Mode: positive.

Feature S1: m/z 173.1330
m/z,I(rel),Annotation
67.0552,57,C5H7+
81.0707,11,C6H9+
95.0863,19,C7H11+
99.0812,7,
109.1018,100,C8H13+
119.0862,8,C9H11+
131.0861,27,C10H11+
145.1017,8,C11H13+
155.1071,14,
173.1328,77,C13H17+ precursor
Identity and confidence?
Composition C13H17+; not identified further. Retention 948 s.

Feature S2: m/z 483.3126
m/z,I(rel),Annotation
95.0863,83,C7H11+
119.0863,71,C9H11+
145.1015,64,C11H13+
147.1173,62,C11H15+
159.1176,77,C12H15+
161.1332,86,C12H17+
173.1330,89,C13H17+
175.1487,100,C13H19+
185.1332,62,C14H17+
203.1441,66,C14H19O+
What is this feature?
Composition C30H43O5+; not identified further. Retention 971 s.

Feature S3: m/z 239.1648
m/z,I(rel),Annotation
81.0344,60,C5H5O+
81.0708,59,C6H9+
95.0863,58,C7H11+
109.1019,51,C8H13+
119.0863,50,C9H11+
121.1017,59,C9H13+
123.0810,68,C8H11O+
137.0966,100,C9H13O+
141.0915,67,
221.1541,52,C14H21O2+
What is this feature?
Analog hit: FA 18:3;O | [M+H]+ | delta -56.0626 | -C4H8. Ion C14H23O3+, neutral C14H22O3. Treat the relationship as a lead only. Retention 974 s.

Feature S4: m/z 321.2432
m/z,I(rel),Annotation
81.0707,46,C6H9+
95.0499,61,C6H7O+
95.0863,64,C7H11+
107.0862,93,C8H11+
109.1019,84,C8H13+
119.0860,47,C9H11+
135.1173,100,C10H15+
175.1487,66,C13H19+
231.0658,55,
303.2329,60,C20H31O2+
Identity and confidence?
Level 3: related to the [M+H]+ ion of Walleminone, C=C1CC(O)C(O)C(C)C(=O)CC2C1CC2(C)C, with +C5H8 (+68.0626 Da). So [M+H]+ of C20H32O3. The link is tentative. Retention 976 s.

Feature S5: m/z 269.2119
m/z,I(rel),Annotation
69.0709,55,C5H9+
81.0707,77,C6H9+
83.0863,47,C6H11+
95.0862,100,C7H11+
107.0861,38,C8H11+
109.1018,77,C8H13+
121.1018,47,C9H13+
123.1174,33,C9H15+
135.1173,37,C10H15+
251.2016,42,C16H27O2+
What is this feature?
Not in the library, but it fragments like FA 16:1 offset by +13.9793 = +O -H2. So [M+H]+ of C16H28O3. The scaffold is a hypothesis. Retention 980 s.

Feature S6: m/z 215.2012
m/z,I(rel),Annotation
57.0709,4,C4H9+
71.0501,5,C4H7O+
81.0707,8,C6H9+
95.0863,14,C7H11+
109.1019,10,C8H13+
123.0812,4,
123.1175,6,
161.1330,9,
169.1593,100,C11H21O+
197.1545,16,
What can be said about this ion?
C13H27O2+; most likely C13H26O2 as [M+H]+. No structure assigned. Retention 983 s.

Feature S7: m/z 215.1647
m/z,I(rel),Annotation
71.0501,9,
81.0708,11,C6H9+
95.0863,19,C7H11+
109.1018,12,C8H13+
121.0292,6,
123.0809,6,
127.1124,6,C8H15O+
161.1328,7,C12H17+
169.1593,100,C11H21O+
197.1544,9,C12H21O2+
What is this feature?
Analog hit: Sebacic acid | O=C(O)CCCCCCCCC(=O)O | [M+H-H2O]+ | delta +30.0470 | +C2H6. That gives C12H23O3+. The scaffold is a hypothesis. Retention 985 s.

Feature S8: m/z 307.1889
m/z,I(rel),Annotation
81.0708,21,C6H9+
95.0864,24,C7H11+
107.0862,20,C8H11+
109.1019,34,C8H13+
121.1017,20,C9H13+
151.0759,57,C9H11O2+
191.1073,23,
289.1820,22,
289.2176,20,
307.1897,100,C16H28NaO4+ precursor
What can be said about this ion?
Composition C16H28NaO4+; not identified further. This ion alone may not settle the call. Retention 1001 s.

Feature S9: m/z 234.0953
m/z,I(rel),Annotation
158.0970,10,C11H12N+
173.0816,3,
186.0920,19,C12H12NO+
187.0993,2,
188.1074,9,C12H14NO+
200.1075,8,C13H14NO+
217.1078,5,
218.0640,3,C12H12NOS+
219.0718,32,C12H13NOS+•
234.0954,100,C13H16NOS+ precursor
What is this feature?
C13H16NOS+; most likely C13H15NOS as [M+H]+. No structure assigned. Retention 1007 s.

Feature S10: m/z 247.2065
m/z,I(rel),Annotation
81.0707,47,C6H9+
91.0549,54,C7H7+
93.0705,51,C7H9+
95.0863,76,C7H11+
121.1018,88,C9H13+
133.1014,100,C10H13+
135.1173,52,C10H15+
147.1172,98,C11H15+
229.1962,67,C17H25+
247.2068,47,C17H27O+ precursor
Identity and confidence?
Composition C17H27O+; not identified further. Retention 1015 s.

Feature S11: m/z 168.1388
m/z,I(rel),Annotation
81.0707,9,C6H9+
107.0861,14,C8H11+
109.0655,17,C7H9O+
109.1017,6,C8H13+
111.0447,3,
123.0811,11,C8H11O+
123.1174,7,C9H15+
127.0758,2,
151.1117,3,C10H15O+
168.1387,100,C10H18NO+ precursor
What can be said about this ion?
Composition C10H18NO+; not identified further. Retention 1026 s.
Ranked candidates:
  9% Carvone, C=C(C)C1CC=C(C)C(=O)C1 as [M+NH4]+
  3% 3,7-dimethylocta-2,6-dienamide, CC(C)=CCCC(C)=CC(N)=O as [M+H]+
  88% other

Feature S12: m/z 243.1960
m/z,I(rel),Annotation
69.0709,12,C5H9+
71.0865,60,C5H11+
81.0707,21,C6H9+
83.0864,20,C6H11+
95.0863,33,C7H11+
97.1019,19,C7H13+
99.0812,100,C6H11O+
109.1018,33,C8H13+
123.1175,18,C9H15+
189.1646,21,C14H21+
Best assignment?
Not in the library, but it fragments like FA 18:2;O offset by -54.0470 = -C4H6. Ion C14H27O3+, neutral C14H26O3. The scaffold is a hypothesis. Retention 1030 s.

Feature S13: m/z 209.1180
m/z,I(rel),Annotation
107.0863,27,C8H11+
109.1018,30,C8H13+
121.1016,20,C9H13+
131.0864,31,C10H11+
149.0968,25,C10H13O+
149.1330,23,
153.0921,22,C9H13O2+
191.1073,100,C12H15O2+
191.1438,21,
209.1164,24,C12H17O3+ precursor
Identity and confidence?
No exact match. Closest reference: 5-(6-Methyl-6-hydroxyheptyl)furan-2(5H)-one, CC(C)(O)CCCCCC1C=CC(=O)O1 ([M+H-H2O]+ 195.1380), shifted by +13.9793 (+O -H2). Ion formula C12H17O3+. The formula is firmer than the structure. Retention 1032 s.

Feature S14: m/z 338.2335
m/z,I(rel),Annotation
57.0709,16,C4H9+
60.0455,100,
69.0709,17,C5H9+
83.0864,26,C6H11+
95.0862,18,C7H11+
97.1020,30,C7H13+
111.1176,19,C8H15+
149.0603,18,C9H9O2+
303.3050,16,
321.3164,16,
Which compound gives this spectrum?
Composition C19H32NO4+; not identified further. Retention 1053 s.

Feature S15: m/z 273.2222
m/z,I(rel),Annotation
67.0553,31,C5H7+
69.0709,27,C5H9+
81.0711,34,C6H9+
93.0711,16,C7H9+
95.0866,48,C7H11+
109.1021,16,C8H13+
131.0865,16,C10H11+
163.1493,16,C12H19+
255.2120,38,C19H27+
273.2224,100,C19H29O+ precursor
Annotation?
Composition C19H29O+; not identified further. Retention 1062 s.

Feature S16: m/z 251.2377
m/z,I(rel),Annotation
67.0552,26,C5H7+
81.0707,93,C6H9+
83.0863,24,C6H11+
95.0863,100,C7H11+
97.1018,32,C7H13+
98.9850,39,
109.1020,47,C8H13+
121.1018,26,C9H13+
123.1171,26,C9H15+
251.2379,69,C17H31O+ precursor
What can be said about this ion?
Composition C17H31O+; not identified further. Retention 1082 s.

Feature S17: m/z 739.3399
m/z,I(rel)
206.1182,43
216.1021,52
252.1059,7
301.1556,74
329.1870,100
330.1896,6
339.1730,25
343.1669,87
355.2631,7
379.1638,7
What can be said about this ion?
No confident match or formula. Retention 1088 s.

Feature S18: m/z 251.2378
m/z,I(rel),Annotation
67.0552,36,C5H7+
69.0708,29,C5H9+
81.0708,79,C6H9+
83.0864,33,C6H11+
95.0863,100,C7H11+
97.1020,36,C7H13+
98.9849,61,
109.1019,35,C8H13+
123.1177,29,C9H15+
251.2381,87,C17H31O+ precursor
Which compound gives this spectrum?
Composition C17H31O+; not identified further. Retention 1103 s.

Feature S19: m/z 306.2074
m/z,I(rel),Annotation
69.0705,2,
95.0866,2,
109.1018,3,
124.1318,3,
288.1970,100,C18H26NO2+
303.0290,2,
306.2081,78,C18H28NO3+ precursor
Which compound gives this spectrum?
Composition C18H28NO3+; not identified further. Retention 1106 s.

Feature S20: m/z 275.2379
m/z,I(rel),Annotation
95.0864,33,C7H11+
109.1020,36,C8H13+
123.1174,33,C9H15+
135.1174,39,C10H15+
147.1174,27,C11H15+
149.1328,35,C11H17+
163.1485,25,C12H19+
201.1646,39,C15H21+
257.2274,100,C19H29+
275.2379,90,C19H31O+ precursor
Which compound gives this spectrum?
Composition C19H31O+; not identified further. Retention 1129 s.

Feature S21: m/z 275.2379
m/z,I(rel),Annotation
95.0866,33,C7H11+
109.1017,56,C8H13+
121.1019,29,C9H13+
135.1177,39,C10H15+
147.1177,33,C11H15+
149.1335,38,C11H17+
163.1490,28,C12H19+
201.1648,49,C15H21+
257.2272,100,C19H29+
275.2379,77,C19H31O+ precursor
Annotation?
Composition C19H31O+; not identified further. Retention 1161 s.

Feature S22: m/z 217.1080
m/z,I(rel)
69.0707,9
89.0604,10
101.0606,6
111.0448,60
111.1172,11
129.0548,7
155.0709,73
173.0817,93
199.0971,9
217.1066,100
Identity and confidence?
No annotation. Retention 1192 s.

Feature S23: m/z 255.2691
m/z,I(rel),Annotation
57.0709,70,C4H9+
69.0709,100,C5H9+
71.0865,64,C5H11+
81.0708,55,C6H9+
83.0865,84,C6H11+
95.0861,54,C7H11+
97.1017,85,C7H13+
107.0864,43,
121.1018,51,
135.1175,60,
What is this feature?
Composition C17H35O+; not identified further. Retention 1197 s.

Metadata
Species: Mus musculus
Instrument: Q-Exactive
Study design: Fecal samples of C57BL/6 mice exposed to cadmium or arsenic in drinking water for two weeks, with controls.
Time: 2 weeks exposure
Strain: C57BL/6
Method: nanoLC Q-Exactive positive DDA
Medium: drinking water
Material: feces
Title: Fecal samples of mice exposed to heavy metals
